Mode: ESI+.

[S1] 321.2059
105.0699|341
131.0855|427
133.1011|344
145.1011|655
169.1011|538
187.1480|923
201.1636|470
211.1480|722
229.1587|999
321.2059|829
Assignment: Ion C19H29O4+, likely [M+H]+ of C19H28O4; structure open. Elutes at 278 s.
Annotated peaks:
- 105.0699 C8H9+
- 131.0855 C10H11+ loss of C9H18O4
- 145.1011 C11H13+ loss of C8H16O4
- 169.1011 C13H13+ loss of C6H16O4
- 187.1480 C14H19+ loss of C5H10O4
- 201.1636 C15H21+ loss of C4H8O4
- 211.1480 C16H19+ loss of C3H10O4
- 229.1587 C16H21O+ loss of C3H8O3
- 321.2059 C19H29O4+ (precursor)

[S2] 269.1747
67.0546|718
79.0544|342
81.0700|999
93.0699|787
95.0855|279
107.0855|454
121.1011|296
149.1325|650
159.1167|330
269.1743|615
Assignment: The ion is C15H25O4+. Elutes at 282 s.
Annotated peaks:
- 67.0546 C5H7+
- 79.0544 C6H7+ loss of C9H18O4
- 81.0700 C6H9+ loss of C9H16O4
- 93.0699 C7H9+ loss of C8H16O4
- 95.0855 C7H11+ loss of C8H14O4
- 107.0855 C8H11+ loss of C7H14O4
- 149.1325 C11H17+ loss of C4H8O4
- 159.1167 C12H15+ loss of C3H10O4
- 269.1743 C15H25O4+ (precursor)

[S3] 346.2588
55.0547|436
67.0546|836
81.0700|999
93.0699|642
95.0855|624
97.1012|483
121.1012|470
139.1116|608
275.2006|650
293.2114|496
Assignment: The ion is C18H36NO5+. Elutes at 269 s.
Annotated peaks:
- 55.0547 C4H7+
- 67.0546 C5H7+
- 81.0700 C6H9+
- 93.0699 C7H9+
- 95.0855 C7H11+
- 97.1012 C7H13+
- 139.1116 C9H15O+
- 275.2006 C18H27O2+ loss of H9NO3
- 293.2114 C18H29O3+ loss of 2 H2O + NH3

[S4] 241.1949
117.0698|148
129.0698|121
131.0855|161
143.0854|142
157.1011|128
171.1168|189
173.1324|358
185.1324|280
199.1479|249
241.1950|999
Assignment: The ion is C18H25+. Elutes at 266 s.
Annotated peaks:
- 117.0698 C9H9+ loss of C9H16
- 129.0698 C10H9+ loss of C8H16
- 131.0855 C10H11+ loss of C8H14
- 143.0854 C11H11+ loss of C7H14
- 157.1011 C12H13+ loss of C6H12
- 171.1168 C13H15+ loss of C5H10
- 173.1324 C13H17+ loss of C5H8
- 185.1324 C14H17+ loss of C4H8
- 199.1479 C15H19+ loss of C3H6
- 241.1950 C18H25+ (precursor)

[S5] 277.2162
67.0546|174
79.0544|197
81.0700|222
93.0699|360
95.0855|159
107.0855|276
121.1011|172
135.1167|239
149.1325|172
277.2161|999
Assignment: The ion is C18H29O2+. Elutes at 269 s.
Annotated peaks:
- 67.0546 C5H7+
- 79.0544 C6H7+ loss of C12H22O2
- 81.0700 C6H9+ loss of C12H20O2
- 93.0699 C7H9+ loss of C11H20O2
- 95.0855 C7H11+ loss of C11H18O2
- 107.0855 C8H11+ loss of C10H18O2
- 149.1325 C11H17+ loss of C7H12O2
- 277.2161 C18H29O2+ (precursor)

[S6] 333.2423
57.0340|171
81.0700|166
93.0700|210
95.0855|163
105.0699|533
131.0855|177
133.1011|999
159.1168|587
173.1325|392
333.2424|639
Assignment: The ion is C21H33O3+. Elutes at 273 s.
Annotated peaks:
- 57.0340 C3H5O+
- 81.0700 C6H9+
- 93.0700 C7H9+
- 95.0855 C7H11+
- 105.0699 C8H9+
- 131.0855 C10H11+
- 159.1168 C12H15+ loss of C9H18O3
- 173.1325 C13H17+ loss of C8H16O3
- 333.2424 C21H33O3+ (precursor)

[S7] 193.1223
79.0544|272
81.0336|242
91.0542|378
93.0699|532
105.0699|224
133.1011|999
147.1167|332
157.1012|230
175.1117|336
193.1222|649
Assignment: The ion is C12H17O2+. Elutes at 277 s.
Annotated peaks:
- 79.0544 C6H7+ loss of C6H10O2
- 81.0336 C5H5O+ loss of C7H12O
- 91.0542 C7H7+ loss of C5H10O2
- 93.0699 C7H9+ loss of C5H8O2
- 105.0699 C8H9+ loss of C4H8O2
- 157.1012 C12H13+ loss of 2 H2O
- 175.1117 C12H15O+ loss of H2O
- 193.1222 C12H17O2+ (precursor)

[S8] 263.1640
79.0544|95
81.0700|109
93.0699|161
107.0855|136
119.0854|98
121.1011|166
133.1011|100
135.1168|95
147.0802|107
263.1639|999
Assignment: The ion is C16H23O3+. Elutes at 283 s.
Annotated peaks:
- 79.0544 C6H7+ loss of C10H16O3
- 81.0700 C6H9+ loss of C10H14O3
- 93.0699 C7H9+ loss of C9H14O3
- 107.0855 C8H11+ loss of C8H12O3
- 119.0854 C9H11+ loss of C7H12O3
- 147.0802 C10H11O+ loss of C6H12O2
- 263.1639 C16H23O3+ (precursor)

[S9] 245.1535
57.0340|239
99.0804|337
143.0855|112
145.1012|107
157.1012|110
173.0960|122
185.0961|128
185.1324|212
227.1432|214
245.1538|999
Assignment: The ion is C16H21O2+. Elutes at 270 s.
Annotated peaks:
- 57.0340 C3H5O+ loss of C13H16O
- 99.0804 C6H11O+ loss of C10H10O
- 143.0855 C11H11+ loss of C5H10O2
- 145.1012 C11H13+ loss of C5H8O2
- 157.1012 C12H13+ loss of C4H8O2
- 173.0960 C12H13O+ loss of C4H8O
- 185.0961 C13H13O+ loss of C3H8O
- 185.1324 C14H17+ loss of C2H4O2
- 227.1432 C16H19O+ loss of H2O
- 245.1538 C16H21O2+ (precursor)

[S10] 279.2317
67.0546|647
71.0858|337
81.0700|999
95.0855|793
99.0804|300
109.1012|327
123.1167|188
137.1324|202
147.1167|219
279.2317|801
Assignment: The ion is C18H31O2+. Likely class: Fatty Acyls. Elutes at 284 s.
Annotated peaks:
- 67.0546 C5H7+
- 71.0858 C5H11+
- 81.0700 C6H9+ loss of C12H22O2
- 95.0855 C7H11+ loss of C11H20O2
- 99.0804 C6H11O+ loss of C12H20O
- 109.1012 C8H13+ loss of C10H18O2
- 123.1167 C9H15+ loss of C9H16O2
- 137.1324 C10H17+ loss of C8H14O2
- 279.2317 C18H31O2+ (precursor)

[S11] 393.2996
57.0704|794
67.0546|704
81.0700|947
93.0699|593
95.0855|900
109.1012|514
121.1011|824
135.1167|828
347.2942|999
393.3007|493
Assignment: The ion is C24H41O4+. Elutes at 283 s.
Annotated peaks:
- 57.0704 C4H9+
- 67.0546 C5H7+
- 81.0700 C6H9+
- 93.0699 C7H9+
- 95.0855 C7H11+
- 109.1012 C8H13+
- 347.2942 C23H39O2+ loss of CH2O2
- 393.3007 C24H41O4+ (precursor)

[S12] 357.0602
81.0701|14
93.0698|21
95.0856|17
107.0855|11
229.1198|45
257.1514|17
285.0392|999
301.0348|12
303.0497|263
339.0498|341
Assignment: The ion is C18H13O8+. Elutes at 280 s.
Annotated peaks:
- 285.0392 C15H9O6+ loss of C3H4O2
- 303.0497 C15H11O7+ loss of C3H2O
- 339.0498 C18H11O7+ loss of H2O

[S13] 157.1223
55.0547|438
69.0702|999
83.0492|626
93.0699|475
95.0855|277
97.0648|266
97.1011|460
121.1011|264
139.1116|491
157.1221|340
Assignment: Ion C9H17O2+, likely [M+H]+ of C9H16O2; structure open. Likely class: Lactones. Elutes at 281 s.
Annotated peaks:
- 55.0547 C4H7+ loss of C5H10O2
- 69.0702 C5H9+ loss of C4H8O2
- 83.0492 C5H7O+ loss of C4H10O
- 93.0699 C7H9+ loss of C2H8O2
- 95.0855 C7H11+ loss of C2H6O2
- 97.0648 C6H9O+ loss of C3H8O
- 97.1011 C7H13+ loss of C2H4O2
- 139.1116 C9H15O+ loss of H2O
- 157.1221 C9H17O2+ (precursor)
Chance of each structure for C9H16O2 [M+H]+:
- Hept-trans-2-en-1-yl acetate, CCCCC=CCOC(C)=O: 0.07
- hex-2-en-1-yl propanoate, CCCC=CCOC(=O)CC: 0.06
- Delta-nonalactone, CCCCC1CCCC(=O)O1: 0.04
- Allyl hexanoate, C=CCOC(=O)CCCCC: 0.03
- not listed: 0.80

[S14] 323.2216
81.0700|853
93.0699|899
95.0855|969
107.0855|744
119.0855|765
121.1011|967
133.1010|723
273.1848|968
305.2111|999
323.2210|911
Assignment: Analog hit: FA 18:3;O2 | [M+H-H2O]+ | delta +30.0106 | +CH2O. That gives C19H31O4+. The link is tentative. Elutes at 282 s.
Annotated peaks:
- 81.0700 C6H9+
- 93.0699 C7H9+
- 95.0855 C7H11+
- 107.0855 C8H11+
- 119.0855 C9H11+
- 305.2111 C19H29O3+ loss of H2O
- 323.2210 C19H31O4+ (precursor)

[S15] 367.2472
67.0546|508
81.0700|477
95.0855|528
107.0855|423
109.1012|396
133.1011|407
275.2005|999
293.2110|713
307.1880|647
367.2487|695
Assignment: The ion is C21H35O5+. Elutes at 279 s.
Annotated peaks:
- 67.0546 C5H7+
- 81.0700 C6H9+
- 95.0855 C7H11+
- 107.0855 C8H11+
- 109.1012 C8H13+
- 275.2005 C18H27O2+ loss of C3H8O3
- 293.2110 C18H29O3+ loss of C3H6O2
- 367.2487 C21H35O5+ (precursor)

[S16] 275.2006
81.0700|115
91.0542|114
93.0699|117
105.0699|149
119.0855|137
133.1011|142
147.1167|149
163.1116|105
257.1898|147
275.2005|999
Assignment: The ion is C18H27O2+. Likely class: Fatty Acyls. Elutes at 269 s.
Annotated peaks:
- 81.0700 C6H9+ loss of C12H18O2
- 91.0542 C7H7+ loss of C11H20O2
- 93.0699 C7H9+ loss of C11H18O2
- 105.0699 C8H9+ loss of C10H18O2
- 119.0855 C9H11+ loss of C9H16O2
- 163.1116 C11H15O+ loss of C7H12O
- 257.1898 C18H25O+ loss of H2O
- 275.2005 C18H27O2+ (precursor)

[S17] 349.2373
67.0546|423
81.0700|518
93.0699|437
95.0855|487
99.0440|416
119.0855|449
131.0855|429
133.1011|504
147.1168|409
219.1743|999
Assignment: The ion is C21H33O4+. Elutes at 268 s.
Annotated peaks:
- 67.0546 C5H7+
- 81.0700 C6H9+
- 93.0699 C7H9+
- 95.0855 C7H11+
- 99.0440 C5H7O2+
- 119.0855 C9H11+
- 131.0855 C10H11+
- 219.1743 C15H23O+ loss of C6H10O3

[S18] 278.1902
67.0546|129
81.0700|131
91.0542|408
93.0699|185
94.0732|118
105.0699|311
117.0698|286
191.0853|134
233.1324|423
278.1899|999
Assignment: The ion is C20H24N+. Elutes at 267 s.
Annotated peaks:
- 67.0546 C5H7+
- 81.0700 C6H9+ loss of C14H15N
- 91.0542 C7H7+ loss of C13H17N
- 93.0699 C7H9+ loss of C13H15N
- 105.0699 C8H9+ loss of C12H15N
- 117.0698 C9H9+ loss of C11H15N
- 191.0853 C15H11+ loss of C5H13N
- 233.1324 C18H17+ loss of C2H7N
- 278.1899 C20H24N+ (precursor)

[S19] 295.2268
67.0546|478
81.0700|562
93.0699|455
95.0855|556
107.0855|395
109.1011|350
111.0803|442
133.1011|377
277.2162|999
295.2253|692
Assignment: The ion is C18H31O3+. Elutes at 278 s.
Annotated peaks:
- 67.0546 C5H7+
- 81.0700 C6H9+
- 93.0699 C7H9+
- 95.0855 C7H11+
- 107.0855 C8H11+ loss of C10H20O3
- 109.1011 C8H13+ loss of C10H18O3
- 111.0803 C7H11O+ loss of C11H20O2
- 277.2162 C18H29O2+ loss of H2O
- 295.2253 C18H31O3+ (precursor)

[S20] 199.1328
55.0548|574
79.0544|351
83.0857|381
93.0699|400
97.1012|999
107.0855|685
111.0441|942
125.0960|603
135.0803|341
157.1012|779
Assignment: The ion is C11H19O3+. Elutes at 275 s.
Annotated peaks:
- 55.0548 C4H7+ loss of C7H12O3
- 79.0544 C6H7+ loss of C5H12O3
- 83.0857 C6H11+ loss of C5H8O3
- 93.0699 C7H9+ loss of C4H10O3
- 97.1012 C7H13+ loss of C4H6O3
- 107.0855 C8H11+ loss of C3H8O3
- 111.0441 C6H7O2+ loss of C5H12O
- 125.0960 C8H13O+ loss of C3H6O2
- 135.0803 C9H11O+ loss of C2H8O2

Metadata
Source given for the study: environmental samples
Instrument: Q Exactive
Preparation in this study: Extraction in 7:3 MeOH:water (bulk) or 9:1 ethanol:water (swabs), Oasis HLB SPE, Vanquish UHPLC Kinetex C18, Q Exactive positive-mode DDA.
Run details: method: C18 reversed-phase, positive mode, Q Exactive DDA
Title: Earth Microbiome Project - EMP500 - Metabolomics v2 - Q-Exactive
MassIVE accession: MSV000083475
